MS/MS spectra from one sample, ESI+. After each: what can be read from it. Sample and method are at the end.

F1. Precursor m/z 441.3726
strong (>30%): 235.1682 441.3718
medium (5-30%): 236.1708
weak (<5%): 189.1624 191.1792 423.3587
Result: Main product ions: 235.1682 C15H23O2+, 189.1624 C14H21+. C30H49O2+; most likely C30H48O2 as [M+H]+. No structure assigned. Estimated probability 0.97. It comes off at 671 s.
Possible structures for C30H48O2 [M+H]+ (probability): Olean-12-en-28-oic acid, CC1(C)CCC2(C(=O)O)CCC3(C)C(=CCC4C5(C)CCCC(C)(C)C5CCC43C)C2C1, p=0.09; 11-oxo-beta-amyrin, CC1(C)CCC2(C)CCC3(C)C(=CC(=O)C4C5(C)CCC(O)C(C)(C)C5CCC43C)C2C1, p=0.05; other, p=0.86

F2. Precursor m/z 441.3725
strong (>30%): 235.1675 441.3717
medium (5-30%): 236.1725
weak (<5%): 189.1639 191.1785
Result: Main product ions: 235.1675 C15H23O2+, 189.1639 C14H21+. C30H49O2+; most likely C30H48O2 as [M+H]+. No structure assigned. Estimated probability 0.97. It comes off at 670 s.
Possible structures for C30H48O2 [M+H]+ (probability): Olean-12-en-28-oic acid, CC1(C)CCC2(C(=O)O)CCC3(C)C(=CCC4C5(C)CCCC(C)(C)C5CCC43C)C2C1, p=0.09; 11-oxo-beta-amyrin, CC1(C)CCC2(C)CCC3(C)C(=CC(=O)C4C5(C)CCC(O)C(C)(C)C5CCC43C)C2C1, p=0.05; other, p=0.86

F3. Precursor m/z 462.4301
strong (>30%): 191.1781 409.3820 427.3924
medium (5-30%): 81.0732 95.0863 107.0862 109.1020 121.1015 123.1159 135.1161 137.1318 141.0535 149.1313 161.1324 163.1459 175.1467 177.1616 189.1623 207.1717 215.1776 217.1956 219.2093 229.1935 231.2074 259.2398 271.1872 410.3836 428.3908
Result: Assigned ions: 409.3820 C30H49+, 191.1781 C14H23+. C30H56NO2+; most likely C30H52O2 as [M+NH4]+. No structure assigned. Estimated probability 0.95. It comes off at 687 s.

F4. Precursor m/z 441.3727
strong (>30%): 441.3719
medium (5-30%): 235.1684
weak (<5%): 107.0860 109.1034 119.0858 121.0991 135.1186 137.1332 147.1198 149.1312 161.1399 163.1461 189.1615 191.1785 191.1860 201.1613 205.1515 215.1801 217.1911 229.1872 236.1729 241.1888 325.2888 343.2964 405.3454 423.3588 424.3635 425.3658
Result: Peaks explained: 423.3588 C30H47O+, 325.2888 C24H37+, 235.1684 C15H23O2+. The ion is C30H49O2+. Estimated probability 0.92. It comes off at 676 s.

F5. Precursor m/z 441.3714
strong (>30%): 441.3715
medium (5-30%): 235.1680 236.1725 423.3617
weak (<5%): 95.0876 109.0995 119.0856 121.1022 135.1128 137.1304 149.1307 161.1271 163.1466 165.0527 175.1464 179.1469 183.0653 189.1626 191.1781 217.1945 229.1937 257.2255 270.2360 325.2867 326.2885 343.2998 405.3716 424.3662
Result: Fragment formulas: 423.3617 C30H47O+, 325.2867 C24H37+, 235.1680 C15H23O2+, 191.1781 C14H23+, 189.1626 C14H21+, 137.1304 C10H17+. C30H49O2+; most likely C30H48O2 as [M+H]+. No structure assigned. Estimated probability 0.90. It comes off at 675 s.

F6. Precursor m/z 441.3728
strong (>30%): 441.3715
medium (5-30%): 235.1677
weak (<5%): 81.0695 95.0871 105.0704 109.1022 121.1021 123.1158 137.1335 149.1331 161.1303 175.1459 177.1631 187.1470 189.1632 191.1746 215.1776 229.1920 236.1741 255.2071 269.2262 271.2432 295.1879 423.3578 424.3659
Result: Peaks explained: 423.3578 C30H47O+, 235.1677 C15H23O2+. The ion is C30H49O2+. Estimated probability 0.93. It comes off at 674 s.

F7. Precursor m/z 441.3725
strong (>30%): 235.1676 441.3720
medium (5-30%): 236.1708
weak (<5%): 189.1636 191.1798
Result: C30H49O2+; most likely C30H48O2 as [M+H]+. No structure assigned. Estimated probability 0.97. It comes off at 670 s.
Possible structures for C30H48O2 [M+H]+ (probability): Olean-12-en-28-oic acid, CC1(C)CCC2(C(=O)O)CCC3(C)C(=CCC4C5(C)CCCC(C)(C)C5CCC43C)C2C1, p=0.09; 11-oxo-beta-amyrin, CC1(C)CCC2(C)CCC3(C)C(=CC(=O)C4C5(C)CCC(O)C(C)(C)C5CCC43C)C2C1, p=0.05; other, p=0.86

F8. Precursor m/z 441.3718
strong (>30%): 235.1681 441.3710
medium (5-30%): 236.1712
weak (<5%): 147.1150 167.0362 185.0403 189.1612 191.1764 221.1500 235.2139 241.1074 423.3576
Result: Peaks explained: 423.3576 C30H47O+, 235.1681 C15H23O2+, 189.1612 C14H21+. C30H49O2+; most likely C30H48O2 as [M+H]+. No structure assigned. Estimated probability 0.95. It comes off at 668 s.
Possible structures for C30H48O2 [M+H]+ (probability): Olean-12-en-28-oic acid, CC1(C)CCC2(C(=O)O)CCC3(C)C(=CCC4C5(C)CCCC(C)(C)C5CCC43C)C2C1, p=0.09; 11-oxo-beta-amyrin, CC1(C)CCC2(C)CCC3(C)C(=CC(=O)C4C5(C)CCC(O)C(C)(C)C5CCC43C)C2C1, p=0.05; other, p=0.86

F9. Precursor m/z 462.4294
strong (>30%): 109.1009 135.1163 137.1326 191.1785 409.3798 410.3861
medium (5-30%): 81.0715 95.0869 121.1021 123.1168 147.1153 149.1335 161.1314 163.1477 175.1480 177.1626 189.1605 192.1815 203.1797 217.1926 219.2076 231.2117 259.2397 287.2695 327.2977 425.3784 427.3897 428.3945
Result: Peaks explained: 409.3798 C30H49+, 191.1785 C14H23+, 137.1326 C10H17+, 135.1163 C10H15+. C30H56NO2+; most likely C30H52O2 as [M+NH4]+. No structure assigned. Estimated probability 0.95. It comes off at 683 s.

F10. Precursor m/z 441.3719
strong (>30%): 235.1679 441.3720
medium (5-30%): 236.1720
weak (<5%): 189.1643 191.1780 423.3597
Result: Fragment formulas: 235.1679 C15H23O2+, 189.1643 C14H21+. C30H49O2+; most likely C30H48O2 as [M+H]+. No structure assigned. Estimated probability 0.97. It comes off at 671 s.
Possible structures for C30H48O2 [M+H]+ (probability): Olean-12-en-28-oic acid, CC1(C)CCC2(C(=O)O)CCC3(C)C(=CCC4C5(C)CCCC(C)(C)C5CCC43C)C2C1, p=0.09; 11-oxo-beta-amyrin, CC1(C)CCC2(C)CCC3(C)C(=CC(=O)C4C5(C)CCC(O)C(C)(C)C5CCC43C)C2C1, p=0.05; other, p=0.86

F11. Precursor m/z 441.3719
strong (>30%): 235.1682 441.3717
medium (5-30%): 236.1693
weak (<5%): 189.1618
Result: Assigned ions: 235.1682 C15H23O2+, 189.1618 C14H21+. C30H49O2+; most likely C30H48O2 as [M+H]+. No structure assigned. Estimated probability 0.97. It comes off at 668 s.
Possible structures for C30H48O2 [M+H]+ (probability): Olean-12-en-28-oic acid, CC1(C)CCC2(C(=O)O)CCC3(C)C(=CCC4C5(C)CCCC(C)(C)C5CCC43C)C2C1, p=0.09; 11-oxo-beta-amyrin, CC1(C)CCC2(C)CCC3(C)C(=CC(=O)C4C5(C)CCC(O)C(C)(C)C5CCC43C)C2C1, p=0.05; other, p=0.86

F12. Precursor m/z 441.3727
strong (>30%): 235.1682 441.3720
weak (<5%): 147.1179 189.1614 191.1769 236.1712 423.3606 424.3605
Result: Main product ions: 423.3606 C30H47O+, 235.1682 C15H23O2+, 191.1769 C14H23+, 189.1614 C14H21+. C30H49O2+; most likely C30H48O2 as [M+H]+. No structure assigned. Estimated probability 0.97. It comes off at 672 s.
Possible structures for C30H48O2 [M+H]+ (probability): Olean-12-en-28-oic acid, CC1(C)CCC2(C(=O)O)CCC3(C)C(=CCC4C5(C)CCCC(C)(C)C5CCC43C)C2C1, p=0.09; 11-oxo-beta-amyrin, CC1(C)CCC2(C)CCC3(C)C(=CC(=O)C4C5(C)CCC(O)C(C)(C)C5CCC43C)C2C1, p=0.05; other, p=0.86

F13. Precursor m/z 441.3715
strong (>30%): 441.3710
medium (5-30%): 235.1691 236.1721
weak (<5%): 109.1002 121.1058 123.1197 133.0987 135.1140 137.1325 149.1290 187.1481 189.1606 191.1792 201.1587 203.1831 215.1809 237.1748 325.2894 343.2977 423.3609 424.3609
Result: C30H49O2+; most likely C30H48O2 as [M+H]+. No structure assigned. Estimated probability 0.93. It comes off at 674 s.
Possible structures for C30H48O2 [M+H]+ (probability): Olean-12-en-28-oic acid, CC1(C)CCC2(C(=O)O)CCC3(C)C(=CCC4C5(C)CCCC(C)(C)C5CCC43C)C2C1, p=0.09; 11-oxo-beta-amyrin, CC1(C)CCC2(C)CCC3(C)C(=CC(=O)C4C5(C)CCC(O)C(C)(C)C5CCC43C)C2C1, p=0.05; other, p=0.86

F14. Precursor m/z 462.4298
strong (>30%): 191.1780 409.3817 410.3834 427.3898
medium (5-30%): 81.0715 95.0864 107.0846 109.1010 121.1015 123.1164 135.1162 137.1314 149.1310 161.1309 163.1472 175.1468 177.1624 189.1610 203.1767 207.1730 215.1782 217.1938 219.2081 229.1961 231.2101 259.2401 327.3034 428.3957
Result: Fragments: 427.3898 C30H51O+, 409.3817 C30H49+, 191.1780 C14H23+, 137.1314 C10H17+. C30H56NO2+; most likely C30H52O2 as [M+NH4]+. No structure assigned. Estimated probability 0.95. It comes off at 686 s.

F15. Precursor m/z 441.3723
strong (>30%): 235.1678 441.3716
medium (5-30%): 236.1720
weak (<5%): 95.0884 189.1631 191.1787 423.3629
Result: Assigned ions: 423.3629 C30H47O+, 235.1678 C15H23O2+, 189.1631 C14H21+. C30H49O2+; most likely C30H48O2 as [M+H]+. No structure assigned. Estimated probability 0.96. It comes off at 673 s.
Possible structures for C30H48O2 [M+H]+ (probability): Olean-12-en-28-oic acid, CC1(C)CCC2(C(=O)O)CCC3(C)C(=CCC4C5(C)CCCC(C)(C)C5CCC43C)C2C1, p=0.09; 11-oxo-beta-amyrin, CC1(C)CCC2(C)CCC3(C)C(=CC(=O)C4C5(C)CCC(O)C(C)(C)C5CCC43C)C2C1, p=0.05; other, p=0.86

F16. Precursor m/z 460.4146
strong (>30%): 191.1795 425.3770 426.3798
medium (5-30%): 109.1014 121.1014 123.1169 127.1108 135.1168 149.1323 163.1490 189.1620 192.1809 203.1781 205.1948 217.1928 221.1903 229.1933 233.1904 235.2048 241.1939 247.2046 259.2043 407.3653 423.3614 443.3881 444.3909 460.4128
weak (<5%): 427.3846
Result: Fragments: 443.3881 C30H51O2+, 425.3770 C30H49O+, 247.2046 C17H27O+, 229.1933 C17H25+, 203.1781 C15H23+, 191.1795 C14H23+. The ion is C30H54NO2+. Estimated probability 1.00. It comes off at 706 s.

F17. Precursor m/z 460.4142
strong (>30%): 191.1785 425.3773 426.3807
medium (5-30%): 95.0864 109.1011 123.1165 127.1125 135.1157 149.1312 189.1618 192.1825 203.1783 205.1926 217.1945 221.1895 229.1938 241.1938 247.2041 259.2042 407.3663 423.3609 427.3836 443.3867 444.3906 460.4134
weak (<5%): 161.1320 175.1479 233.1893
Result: Fragments: 425.3773 C30H49O+, 191.1785 C14H23+. The ion is C30H54NO2+. Estimated probability 1.00. It comes off at 707 s.

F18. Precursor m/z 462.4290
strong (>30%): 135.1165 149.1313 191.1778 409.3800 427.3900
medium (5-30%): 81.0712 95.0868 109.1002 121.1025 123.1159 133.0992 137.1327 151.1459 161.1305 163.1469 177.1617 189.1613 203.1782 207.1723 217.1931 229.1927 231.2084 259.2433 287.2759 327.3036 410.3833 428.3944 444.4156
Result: Main product ions: 427.3900 C30H51O+, 409.3800 C30H49+, 191.1778 C14H23+, 149.1313 C11H17+, 137.1327 C10H17+, 135.1165 C10H15+. C30H56NO2+; most likely C30H52O2 as [M+NH4]+. No structure assigned. Estimated probability 0.95. It comes off at 684 s.

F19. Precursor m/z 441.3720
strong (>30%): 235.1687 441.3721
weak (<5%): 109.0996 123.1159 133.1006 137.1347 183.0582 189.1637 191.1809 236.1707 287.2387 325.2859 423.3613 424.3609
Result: Assigned ions: 423.3613 C30H47O+, 325.2859 C24H37+, 235.1687 C15H23O2+, 191.1809 C14H23+, 189.1637 C14H21+. C30H49O2+; most likely C30H48O2 as [M+H]+. No structure assigned. Estimated probability 0.94. It comes off at 673 s.
Possible structures for C30H48O2 [M+H]+ (probability): Olean-12-en-28-oic acid, CC1(C)CCC2(C(=O)O)CCC3(C)C(=CCC4C5(C)CCCC(C)(C)C5CCC43C)C2C1, p=0.09; 11-oxo-beta-amyrin, CC1(C)CCC2(C)CCC3(C)C(=CC(=O)C4C5(C)CCC(O)C(C)(C)C5CCC43C)C2C1, p=0.05; other, p=0.86

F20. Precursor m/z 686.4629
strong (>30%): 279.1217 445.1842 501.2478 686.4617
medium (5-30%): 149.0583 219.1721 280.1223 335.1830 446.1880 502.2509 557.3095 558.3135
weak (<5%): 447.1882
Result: Main product ions: 501.2478 C28H37O8+, 445.1842 C24H29O8+. C40H64NO8+; most likely C40H60O8 as [M+NH4]+. No structure assigned. Estimated probability 0.94. It comes off at 697 s.
Possible structures for C40H60O8 [M+NH4]+ (probability): CC(C)(C)c1cc(CCC(=O)OCC2(COC(=O)CCc3cc(C(C)(C)C)c(O)c(C(C)(C)C)c3)COCOC2)cc(C(C)(C)C)c1O (in silico), p=0.15; CC(COC=O)(COC(=O)CCc1cc(C(C)(C)C)c(O)c(C(C)(C)C)c1)COC(=O)CCc1cc(C(C)(C)C)c(O)c(C(C)(C)C)c1, p=0.11; other, p=0.74

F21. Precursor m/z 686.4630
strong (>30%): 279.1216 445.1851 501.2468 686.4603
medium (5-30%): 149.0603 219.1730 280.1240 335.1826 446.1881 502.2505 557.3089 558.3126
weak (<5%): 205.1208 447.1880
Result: Fragment formulas: 501.2468 C28H37O8+, 445.1851 C24H29O8+. C40H64NO8+; most likely C40H60O8 as [M+NH4]+. No structure assigned. Estimated probability 0.94. It comes off at 698 s.
Possible structures for C40H60O8 [M+NH4]+ (probability): CC(C)(C)c1cc(CCC(=O)OCC2(COC(=O)CCc3cc(C(C)(C)C)c(O)c(C(C)(C)C)c3)COCOC2)cc(C(C)(C)C)c1O (in silico), p=0.15; CC(COC=O)(COC(=O)CCc1cc(C(C)(C)C)c(O)c(C(C)(C)C)c1)COC(=O)CCc1cc(C(C)(C)C)c(O)c(C(C)(C)C)c1, p=0.11; other, p=0.74

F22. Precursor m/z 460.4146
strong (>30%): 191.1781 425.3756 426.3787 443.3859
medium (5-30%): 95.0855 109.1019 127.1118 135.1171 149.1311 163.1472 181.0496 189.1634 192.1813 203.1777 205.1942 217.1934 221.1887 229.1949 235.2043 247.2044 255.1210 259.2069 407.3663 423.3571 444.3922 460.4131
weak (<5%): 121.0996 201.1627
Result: Fragment formulas: 443.3859 C30H51O2+, 425.3756 C30H49O+, 191.1781 C14H23+. C30H54NO2+; most likely C30H50O2 as [M+NH4]+. No structure assigned. Estimated probability 0.97. It comes off at 704 s.

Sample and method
Organism or sample type: Euphorbia segetalis
MS platform: Maxis II q-TOF
Preparation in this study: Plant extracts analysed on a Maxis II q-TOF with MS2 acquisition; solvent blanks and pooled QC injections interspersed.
Material: stem
Dataset: Various plant parts
Accession: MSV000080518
